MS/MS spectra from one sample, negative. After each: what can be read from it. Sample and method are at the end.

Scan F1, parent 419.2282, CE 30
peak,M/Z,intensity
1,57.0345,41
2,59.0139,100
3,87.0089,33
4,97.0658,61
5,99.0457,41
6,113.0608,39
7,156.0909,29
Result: Tentative composition C20H35O9-. Retention 593 s.
Annotated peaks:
  57.0345: C3H5O-
  59.0139: C2H3O2-
  87.0089: C3H3O3-
  97.0658: C6H9O-
  99.0457: C5H7O2-
  113.0608: C6H9O2-

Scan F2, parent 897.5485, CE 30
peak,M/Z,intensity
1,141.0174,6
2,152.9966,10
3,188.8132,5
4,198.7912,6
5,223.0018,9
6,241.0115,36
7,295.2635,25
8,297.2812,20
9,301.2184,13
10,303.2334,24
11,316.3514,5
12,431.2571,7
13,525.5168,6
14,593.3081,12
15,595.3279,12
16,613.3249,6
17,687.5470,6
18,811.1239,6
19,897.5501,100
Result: Fragments are those of a phosphatidylinositol. Mass fits PI 39:5, C48H83O13P, as [M-H]-. Retention 598 s.
Annotated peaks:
  152.9966: C3H6O5P-
  223.0018: C6H8O7P-
  241.0115: C6H10O8P-
  295.2635: C19H35O2-
  303.2334: C20H31O2-
  431.2571: C22H40O6P-
  593.3081: C28H50O11P-
  687.5470: C43H76O4P-
  897.5501: C48H82O13P- (precursor)

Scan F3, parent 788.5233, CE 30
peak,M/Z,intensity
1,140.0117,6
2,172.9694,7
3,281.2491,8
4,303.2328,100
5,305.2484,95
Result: Fragments are those of a phosphatidylethanolamine. Mass fits PE 20:3_20:4, C45H76NO8P, as [M-H]-. Chain lengths come from the fragments; sn-positions and double-bond positions are open. Retention 600 s.
Annotated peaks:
  140.0117: C2H7NO4P-
  281.2491: C18H33O2-
  303.2328: C20H31O2-
  305.2484: C20H33O2-

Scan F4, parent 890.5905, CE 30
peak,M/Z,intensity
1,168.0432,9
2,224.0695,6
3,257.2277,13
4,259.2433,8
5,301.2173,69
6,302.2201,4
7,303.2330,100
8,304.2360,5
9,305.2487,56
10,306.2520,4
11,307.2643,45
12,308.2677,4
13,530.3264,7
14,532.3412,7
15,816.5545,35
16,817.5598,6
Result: Level 3: PC 40:7 | C48H82NO8P | [M+CH3COO]-. Retention 595 s.
Annotated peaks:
  168.0432: C4H11NO4P-
  224.0695: C7H15NO5P-
  257.2277: C19H29-
  259.2433: C19H31-
  301.2173: C20H29O2-
  303.2330: C20H31O2-
  305.2487: C20H33O2-
  307.2643: C20H35O2-
  530.3264: C27H49NO7P-
  532.3412: C27H51NO7P-
  816.5545: C47H79NO8P-

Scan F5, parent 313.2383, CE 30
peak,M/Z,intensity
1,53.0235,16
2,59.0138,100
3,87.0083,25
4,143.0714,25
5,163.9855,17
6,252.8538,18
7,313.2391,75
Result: Composition C18H33O4-; not identified further. May be an in-source fragment. Retention 597 s.
Annotated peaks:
  59.0138: C2H3O2-
  87.0083: C3H3O3-
  143.0714: C7H11O3-
  313.2391: C18H33O4- (precursor)

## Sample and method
Organism: Caenorhabditis elegans
Acquired on: Thermo Orbitrap ID-X Tribrid
Study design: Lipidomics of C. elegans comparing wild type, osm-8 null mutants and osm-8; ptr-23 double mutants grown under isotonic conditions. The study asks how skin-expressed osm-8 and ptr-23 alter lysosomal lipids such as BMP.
Medium: NGM plates with OP50, 51 mM NaCl
Method: negative mode lipidomics, C18
Genotype: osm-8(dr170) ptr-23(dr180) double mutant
Time: day 1 adult
Material: whole worms (day 1 adults)
Title: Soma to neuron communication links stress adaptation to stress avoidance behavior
